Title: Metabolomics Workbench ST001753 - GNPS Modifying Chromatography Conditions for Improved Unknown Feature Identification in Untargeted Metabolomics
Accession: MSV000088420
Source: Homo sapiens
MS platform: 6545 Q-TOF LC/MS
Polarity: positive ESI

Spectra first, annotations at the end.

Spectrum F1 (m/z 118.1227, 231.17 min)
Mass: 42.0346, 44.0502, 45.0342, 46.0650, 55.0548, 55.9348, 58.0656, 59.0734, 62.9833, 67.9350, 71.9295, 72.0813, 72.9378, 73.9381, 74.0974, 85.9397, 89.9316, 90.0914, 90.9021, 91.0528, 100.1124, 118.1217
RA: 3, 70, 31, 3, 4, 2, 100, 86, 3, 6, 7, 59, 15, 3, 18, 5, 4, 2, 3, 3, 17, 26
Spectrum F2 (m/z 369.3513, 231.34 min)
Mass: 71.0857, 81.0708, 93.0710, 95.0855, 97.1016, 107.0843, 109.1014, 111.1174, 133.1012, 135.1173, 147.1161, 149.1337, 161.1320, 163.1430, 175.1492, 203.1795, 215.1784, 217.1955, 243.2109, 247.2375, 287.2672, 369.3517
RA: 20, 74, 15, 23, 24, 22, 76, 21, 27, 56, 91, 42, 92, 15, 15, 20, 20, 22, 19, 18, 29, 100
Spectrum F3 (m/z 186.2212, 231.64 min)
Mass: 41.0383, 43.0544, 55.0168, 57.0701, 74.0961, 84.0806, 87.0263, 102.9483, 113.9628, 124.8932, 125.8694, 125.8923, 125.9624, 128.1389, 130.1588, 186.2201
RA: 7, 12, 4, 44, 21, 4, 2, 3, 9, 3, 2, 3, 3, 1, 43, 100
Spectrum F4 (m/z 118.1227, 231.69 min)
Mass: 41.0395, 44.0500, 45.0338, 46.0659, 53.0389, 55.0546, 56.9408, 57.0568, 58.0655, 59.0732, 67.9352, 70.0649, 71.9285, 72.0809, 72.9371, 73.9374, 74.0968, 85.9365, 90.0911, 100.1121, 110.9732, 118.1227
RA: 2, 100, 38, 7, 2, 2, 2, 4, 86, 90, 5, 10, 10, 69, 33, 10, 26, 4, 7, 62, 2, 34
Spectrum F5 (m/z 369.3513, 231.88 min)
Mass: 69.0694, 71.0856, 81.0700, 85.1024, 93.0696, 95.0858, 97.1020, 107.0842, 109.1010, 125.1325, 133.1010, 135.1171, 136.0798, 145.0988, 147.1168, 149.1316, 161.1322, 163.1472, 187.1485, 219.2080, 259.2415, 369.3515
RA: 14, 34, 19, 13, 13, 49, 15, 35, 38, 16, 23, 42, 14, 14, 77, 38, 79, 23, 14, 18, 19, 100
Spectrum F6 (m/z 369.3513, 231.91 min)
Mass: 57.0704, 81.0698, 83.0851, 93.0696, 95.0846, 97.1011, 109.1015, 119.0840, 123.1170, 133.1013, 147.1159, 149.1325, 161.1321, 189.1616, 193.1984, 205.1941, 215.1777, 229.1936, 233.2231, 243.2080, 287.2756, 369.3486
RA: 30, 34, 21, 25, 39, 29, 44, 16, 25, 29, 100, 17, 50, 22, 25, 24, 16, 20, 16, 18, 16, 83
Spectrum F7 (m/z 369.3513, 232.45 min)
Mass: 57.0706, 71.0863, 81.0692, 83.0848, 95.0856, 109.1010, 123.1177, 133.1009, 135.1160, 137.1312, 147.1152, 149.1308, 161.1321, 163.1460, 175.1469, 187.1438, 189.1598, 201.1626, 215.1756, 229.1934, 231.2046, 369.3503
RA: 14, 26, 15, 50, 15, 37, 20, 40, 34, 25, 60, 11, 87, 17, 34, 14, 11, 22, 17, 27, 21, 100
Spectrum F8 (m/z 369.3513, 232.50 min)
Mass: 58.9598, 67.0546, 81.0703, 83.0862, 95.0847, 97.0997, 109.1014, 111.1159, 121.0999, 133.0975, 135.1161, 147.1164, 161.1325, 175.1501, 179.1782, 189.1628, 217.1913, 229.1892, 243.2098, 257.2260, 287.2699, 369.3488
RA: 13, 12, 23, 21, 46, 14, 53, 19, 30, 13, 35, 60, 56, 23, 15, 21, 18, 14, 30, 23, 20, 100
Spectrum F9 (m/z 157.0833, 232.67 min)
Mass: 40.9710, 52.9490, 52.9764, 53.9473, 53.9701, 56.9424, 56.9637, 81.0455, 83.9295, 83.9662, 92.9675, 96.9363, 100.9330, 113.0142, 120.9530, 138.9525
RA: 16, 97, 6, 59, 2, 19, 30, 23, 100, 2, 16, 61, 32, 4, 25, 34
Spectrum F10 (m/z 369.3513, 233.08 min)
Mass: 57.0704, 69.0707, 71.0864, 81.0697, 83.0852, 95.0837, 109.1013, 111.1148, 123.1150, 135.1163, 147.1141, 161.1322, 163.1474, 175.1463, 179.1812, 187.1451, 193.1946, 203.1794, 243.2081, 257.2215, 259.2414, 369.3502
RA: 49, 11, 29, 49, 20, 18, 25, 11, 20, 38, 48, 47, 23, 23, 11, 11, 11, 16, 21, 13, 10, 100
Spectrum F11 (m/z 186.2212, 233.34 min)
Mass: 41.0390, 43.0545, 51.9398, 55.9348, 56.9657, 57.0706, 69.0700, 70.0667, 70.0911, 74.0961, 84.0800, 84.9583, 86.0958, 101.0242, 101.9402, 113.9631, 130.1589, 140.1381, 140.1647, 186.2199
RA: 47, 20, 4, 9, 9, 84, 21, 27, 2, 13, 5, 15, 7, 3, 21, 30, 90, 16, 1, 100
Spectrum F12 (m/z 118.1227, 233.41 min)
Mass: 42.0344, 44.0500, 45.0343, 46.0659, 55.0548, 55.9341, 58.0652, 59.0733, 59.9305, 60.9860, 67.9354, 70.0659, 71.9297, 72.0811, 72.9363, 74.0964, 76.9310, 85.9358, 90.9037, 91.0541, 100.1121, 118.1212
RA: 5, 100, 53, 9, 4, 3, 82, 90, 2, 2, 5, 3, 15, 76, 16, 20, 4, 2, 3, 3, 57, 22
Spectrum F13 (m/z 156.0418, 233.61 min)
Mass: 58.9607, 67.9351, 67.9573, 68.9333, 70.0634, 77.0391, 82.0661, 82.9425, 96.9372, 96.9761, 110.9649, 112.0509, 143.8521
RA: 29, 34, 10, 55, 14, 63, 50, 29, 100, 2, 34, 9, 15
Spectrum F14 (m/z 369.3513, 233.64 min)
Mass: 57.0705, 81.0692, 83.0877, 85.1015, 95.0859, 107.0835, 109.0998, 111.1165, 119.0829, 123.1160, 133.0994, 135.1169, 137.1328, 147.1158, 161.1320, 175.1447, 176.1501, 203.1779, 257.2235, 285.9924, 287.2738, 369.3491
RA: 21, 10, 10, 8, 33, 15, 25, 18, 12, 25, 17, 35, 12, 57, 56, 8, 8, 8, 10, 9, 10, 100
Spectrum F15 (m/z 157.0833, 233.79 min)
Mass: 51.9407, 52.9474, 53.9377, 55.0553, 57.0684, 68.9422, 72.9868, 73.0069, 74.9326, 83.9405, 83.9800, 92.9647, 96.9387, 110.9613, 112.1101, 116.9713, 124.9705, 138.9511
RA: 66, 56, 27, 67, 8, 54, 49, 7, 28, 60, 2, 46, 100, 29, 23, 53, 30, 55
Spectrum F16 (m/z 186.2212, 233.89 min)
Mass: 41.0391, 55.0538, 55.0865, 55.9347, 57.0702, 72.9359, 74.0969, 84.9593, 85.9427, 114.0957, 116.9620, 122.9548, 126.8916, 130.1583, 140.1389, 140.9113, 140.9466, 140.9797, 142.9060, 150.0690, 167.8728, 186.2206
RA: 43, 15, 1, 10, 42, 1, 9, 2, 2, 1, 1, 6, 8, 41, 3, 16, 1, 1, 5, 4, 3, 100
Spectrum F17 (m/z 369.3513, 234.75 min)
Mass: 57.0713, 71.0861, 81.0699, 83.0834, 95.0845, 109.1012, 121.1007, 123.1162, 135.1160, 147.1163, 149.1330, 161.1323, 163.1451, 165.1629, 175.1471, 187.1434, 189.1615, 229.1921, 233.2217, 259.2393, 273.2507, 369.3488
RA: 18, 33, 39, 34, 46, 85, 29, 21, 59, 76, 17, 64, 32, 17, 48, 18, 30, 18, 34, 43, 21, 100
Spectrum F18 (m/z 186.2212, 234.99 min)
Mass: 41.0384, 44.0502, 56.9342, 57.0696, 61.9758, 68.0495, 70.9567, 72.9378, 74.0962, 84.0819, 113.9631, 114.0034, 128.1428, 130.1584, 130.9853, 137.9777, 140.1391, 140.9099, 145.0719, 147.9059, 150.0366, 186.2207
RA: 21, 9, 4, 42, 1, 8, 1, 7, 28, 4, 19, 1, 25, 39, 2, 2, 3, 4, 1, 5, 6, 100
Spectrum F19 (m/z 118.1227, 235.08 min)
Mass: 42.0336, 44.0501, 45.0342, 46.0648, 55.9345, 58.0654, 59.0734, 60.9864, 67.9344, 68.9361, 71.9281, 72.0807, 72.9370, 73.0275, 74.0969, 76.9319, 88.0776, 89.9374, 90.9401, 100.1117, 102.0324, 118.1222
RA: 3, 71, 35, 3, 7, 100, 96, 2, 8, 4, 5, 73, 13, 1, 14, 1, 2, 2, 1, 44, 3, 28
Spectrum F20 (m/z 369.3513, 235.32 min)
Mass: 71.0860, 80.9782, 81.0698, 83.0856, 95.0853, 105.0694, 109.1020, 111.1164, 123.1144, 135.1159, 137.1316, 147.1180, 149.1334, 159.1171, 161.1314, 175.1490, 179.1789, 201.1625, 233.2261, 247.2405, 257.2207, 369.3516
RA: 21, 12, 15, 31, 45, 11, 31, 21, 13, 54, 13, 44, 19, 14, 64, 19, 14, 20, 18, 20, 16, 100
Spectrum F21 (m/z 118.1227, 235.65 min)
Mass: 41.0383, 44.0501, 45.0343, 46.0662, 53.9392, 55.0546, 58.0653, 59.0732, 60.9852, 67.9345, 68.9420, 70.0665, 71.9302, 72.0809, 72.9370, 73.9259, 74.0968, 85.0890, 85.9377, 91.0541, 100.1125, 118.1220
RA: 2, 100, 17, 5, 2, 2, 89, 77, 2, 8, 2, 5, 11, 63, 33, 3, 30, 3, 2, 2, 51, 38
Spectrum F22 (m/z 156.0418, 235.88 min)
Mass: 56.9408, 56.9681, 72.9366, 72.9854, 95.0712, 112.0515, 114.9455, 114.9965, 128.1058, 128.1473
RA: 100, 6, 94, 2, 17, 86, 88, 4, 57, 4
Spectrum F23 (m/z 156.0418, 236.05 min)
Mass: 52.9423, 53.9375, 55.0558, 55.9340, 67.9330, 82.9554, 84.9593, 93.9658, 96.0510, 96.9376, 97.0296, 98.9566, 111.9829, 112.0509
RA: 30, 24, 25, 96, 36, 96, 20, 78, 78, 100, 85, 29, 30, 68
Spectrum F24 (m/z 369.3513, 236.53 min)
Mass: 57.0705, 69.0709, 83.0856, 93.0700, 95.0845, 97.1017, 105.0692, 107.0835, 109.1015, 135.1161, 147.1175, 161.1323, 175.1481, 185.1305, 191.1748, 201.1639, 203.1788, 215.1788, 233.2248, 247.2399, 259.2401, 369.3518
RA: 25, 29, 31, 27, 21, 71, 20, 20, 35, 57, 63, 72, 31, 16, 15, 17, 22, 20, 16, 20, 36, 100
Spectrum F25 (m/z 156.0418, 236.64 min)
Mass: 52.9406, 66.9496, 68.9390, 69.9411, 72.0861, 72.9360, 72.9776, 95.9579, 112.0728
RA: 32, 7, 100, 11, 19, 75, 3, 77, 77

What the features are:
F1 (118.1227): Level 3: C6H15NO | [M+H]+ | N,N-Diethylethanolamine or isomer | CCN(CC)CCO.
Assigned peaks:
44.0502: C2H6N+ (C4H10O lost)
45.0342: C2H5O+ (C4H11N lost)
46.0650: C2H8N+ (C4H8O lost)
58.0656: C3H8N+ (C3H8O lost)
72.0813: C4H10N+ (C2H6O lost)
100.1124: C6H14N+ (H2O lost)
118.1217: precursor
F2 (369.3513): Ion formula C27H45+; adduct and structure open. Likely class: Steroids and steroid derivatives.
Assigned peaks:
71.0857: C5H11+
95.0855: C7H11+
97.1016: C7H13+
107.0843: C8H11+
109.1014: C8H13+
111.1174: C8H15+
133.1012: C10H13+
135.1173: C10H15+
147.1161: C11H15+
161.1320: C12H17+
203.1795: C15H23+
215.1784: C16H23+
217.1955: C16H25+
243.2109: C18H27+
369.3517: precursor
F3 (186.2212): Ion formula C12H28N+; adduct and structure open. Likely class: Organonitrogen compounds.
Assigned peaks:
41.0383: C3H5+
43.0544: C3H7+
57.0701: C4H9+
74.0961: C4H12N+
130.1588: C8H20N+ (C4H8 lost)
186.2201: precursor
F4 (118.1227): [M+H]+ of C6H15NO. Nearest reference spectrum N,N-Diethylethanolamine, CCN(CC)CCO; the fit is partial, so an isomer is as likely.
Assigned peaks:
44.0500: C2H6N+ (C4H10O lost)
45.0338: C2H5O+ (C4H11N lost)
46.0659: C2H8N+ (C4H8O lost)
58.0655: C3H8N+ (C3H8O lost)
70.0649: C4H8N+ (C2H8O lost)
72.0809: C4H10N+ (C2H6O lost)
74.0968: C4H12N+ (C2H4O lost)
100.1121: C6H14N+ (H2O lost)
118.1227: precursor
F5 (369.3513): Ion formula C27H45+; adduct and structure open. Likely class: Steroids and steroid derivatives.
Assigned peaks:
69.0694: C5H9+
71.0856: C5H11+
81.0700: C6H9+
93.0696: C7H9+
95.0858: C7H11+
97.1020: C7H13+
109.1010: C8H13+
125.1325: C9H17+
133.1010: C10H13+
135.1171: C10H15+
147.1168: C11H15+
149.1316: C11H17+
161.1322: C12H17+
163.1472: C12H19+
187.1485: C14H19+
259.2415: C19H31+
369.3515: precursor
F6 (369.3513): Ion formula C27H45+; adduct and structure open. Likely class: Steroids and steroid derivatives.
Assigned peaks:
57.0704: C4H9+
81.0698: C6H9+
83.0851: C6H11+
93.0696: C7H9+
95.0846: C7H11+
97.1011: C7H13+
109.1015: C8H13+
123.1170: C9H15+
133.1013: C10H13+
147.1159: C11H15+
149.1325: C11H17+
161.1321: C12H17+
205.1941: C15H25+
229.1936: C17H25+
369.3486: precursor
F7 (369.3513): Ion formula C27H45+; adduct and structure open.
Assigned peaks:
57.0706: C4H9+
71.0863: C5H11+
81.0692: C6H9+
83.0848: C6H11+
95.0856: C7H11+
109.1010: C8H13+
133.1009: C10H13+
135.1160: C10H15+
137.1312: C10H17+
161.1321: C12H17+
175.1469: C13H19+
201.1626: C15H21+
229.1934: C17H25+
369.3503: precursor
F8 (369.3513): Ion formula C27H45+; adduct and structure open.
Assigned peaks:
67.0546: C5H7+
81.0703: C6H9+
83.0862: C6H11+
95.0847: C7H11+
109.1014: C8H13+
111.1159: C8H15+
121.0999: C9H13+
135.1161: C10H15+
147.1164: C11H15+
161.1325: C12H17+
179.1782: C13H23+
189.1628: C14H21+
243.2098: C18H27+
257.2260: C19H29+
369.3488: precursor
F9 (157.0833): Unknown.
F10 (369.3513): Ion formula C27H45+; adduct and structure open.
Assigned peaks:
57.0704: C4H9+
69.0707: C5H9+
81.0697: C6H9+
83.0852: C6H11+
109.1013: C8H13+
135.1163: C10H15+
161.1322: C12H17+
163.1474: C12H19+
193.1946: C14H25+
203.1794: C15H23+
259.2414: C19H31+
369.3502: precursor
Possible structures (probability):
Cholesterol, CC(C)CCCC(C)C1CCC2C3CC=C4CC(O)CCC4(C)C3CCC12C as [M+H-H2O]+, p=38%
5-beta-cholestan-3-beta,6-beta-diol, CC(C)CCCC(C)C1CCC2C3CC(O)C4CC(O)CCC4(C)C3CCC12C as [M+H-2H2O]+, p=9%
5beta-cholestane-3alpha,7alpha-diol, CC(C)CCCC(C)C1CCC2C3C(O)CC4CC(O)CCC4(C)C3CCC12C as [M+H-2H2O]+, p=4%
CCCCCCC(C)C1CCC2C3CC=C4CC(O)CCC4(C)C3CCC12C as [M+H-H2O]+, p=4%
CC(CCC(C)(C)C)C1CCC2C3CC=C4CC(O)CCC4(C)C3CCC12C as [M+H-H2O]+, p=3%
something else, p=42%
F11 (186.2212): Ion formula C12H28N+; adduct and structure open. Likely class: Organonitrogen compounds.
Assigned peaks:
41.0390: C3H5+
43.0545: C3H7+
57.0706: C4H9+
69.0700: C5H9+
74.0961: C4H12N+
86.0958: C5H12N+
130.1589: C8H20N+ (C4H8 lost)
186.2199: precursor
F12 (118.1227): Tentative: N,N-Diethylethanolamine (C6H15NO, [M+H]+), CCN(CC)CCO, or a close isomer.
Assigned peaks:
44.0500: C2H6N+ (C4H10O lost)
45.0343: C2H5O+ (C4H11N lost)
46.0659: C2H8N+ (C4H8O lost)
58.0652: C3H8N+ (C3H8O lost)
70.0659: C4H8N+ (C2H8O lost)
72.0811: C4H10N+ (C2H6O lost)
74.0964: C4H12N+ (C2H4O lost)
100.1121: C6H14N+ (H2O lost)
118.1212: precursor
F13 (156.0418): Unassigned.
F14 (369.3513): Ion formula C27H45+; adduct and structure open. Likely class: Steroids and steroid derivatives.
Assigned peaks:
57.0705: C4H9+
81.0692: C6H9+
85.1015: C6H13+
95.0859: C7H11+
111.1165: C8H15+
123.1160: C9H15+
135.1169: C10H15+
137.1328: C10H17+
147.1158: C11H15+
161.1320: C12H17+
287.2738: C21H35+ (C6H10 lost)
369.3491: precursor
F15 (157.0833): No annotation.
F16 (186.2212): Ion formula C12H28N+; adduct and structure open. Likely class: Organonitrogen compounds.
Assigned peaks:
41.0391: C3H5+
55.0538: C4H7+
57.0702: C4H9+
74.0969: C4H12N+
130.1583: C8H20N+ (C4H8 lost)
186.2206: precursor
F17 (369.3513): Ion formula C27H45+; adduct and structure open. Likely class: Steroids and steroid derivatives.
Assigned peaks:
71.0861: C5H11+
81.0699: C6H9+
95.0845: C7H11+
109.1012: C8H13+
121.1007: C9H13+
123.1162: C9H15+
135.1160: C10H15+
147.1163: C11H15+
149.1330: C11H17+
161.1323: C12H17+
165.1629: C12H21+
175.1471: C13H19+
369.3488: precursor
F18 (186.2212): Ion formula C12H28N+; adduct and structure open. Likely class: Organonitrogen compounds.
Assigned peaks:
41.0384: C3H5+
44.0502: C2H6N+
57.0696: C4H9+
74.0962: C4H12N+
128.1428: C8H18N+ (C4H10 lost)
130.1584: C8H20N+ (C4H8 lost)
186.2207: precursor
F19 (118.1227): [M+H]+ of C6H15NO. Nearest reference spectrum N,N-Diethylethanolamine, CCN(CC)CCO; the fit is partial, so an isomer is as likely.
Assigned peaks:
44.0501: C2H6N+ (C4H10O lost)
45.0342: C2H5O+ (C4H11N lost)
46.0648: C2H8N+ (C4H8O lost)
58.0654: C3H8N+ (C3H8O lost)
72.0807: C4H10N+ (C2H6O lost)
74.0969: C4H12N+ (C2H4O lost)
100.1117: C6H14N+ (H2O lost)
118.1222: precursor
F20 (369.3513): Ion formula C27H45+; adduct and structure open.
Assigned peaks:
71.0860: C5H11+
81.0698: C6H9+
83.0856: C6H11+
95.0853: C7H11+
105.0694: C8H9+
111.1164: C8H15+
135.1159: C10H15+
137.1316: C10H17+
159.1171: C12H15+
161.1314: C12H17+
179.1789: C13H23+
201.1625: C15H21+
233.2261: C17H29+
247.2405: C18H31+
369.3516: precursor
F21 (118.1227): [M+H]+ of C6H15NO. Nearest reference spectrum N,N-Diethylethanolamine, CCN(CC)CCO; the fit is partial, so an isomer is as likely. Compound class: Organic nitrogen compounds > Organonitrogen compounds.
Assigned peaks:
44.0501: C2H6N+ (C4H10O lost)
45.0343: C2H5O+ (C4H11N lost)
58.0653: C3H8N+ (C3H8O lost)
72.0809: C4H10N+ (C2H6O lost)
74.0968: C4H12N+ (C2H4O lost)
100.1125: C6H14N+ (H2O lost)
118.1220: precursor
F22 (156.0418): Not annotated.
F23 (156.0418): No confident match or formula.
F24 (369.3513): Ion formula C27H45+; adduct and structure open. Likely class: Steroids and steroid derivatives.
Assigned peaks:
57.0705: C4H9+
83.0856: C6H11+
93.0700: C7H9+
95.0845: C7H11+
97.1017: C7H13+
105.0692: C8H9+
109.1015: C8H13+
135.1161: C10H15+
161.1323: C12H17+
175.1481: C13H19+
201.1639: C15H21+
203.1788: C15H23+
215.1788: C16H23+
233.2248: C17H29+
369.3518: precursor
F25 (156.0418): Not annotated.
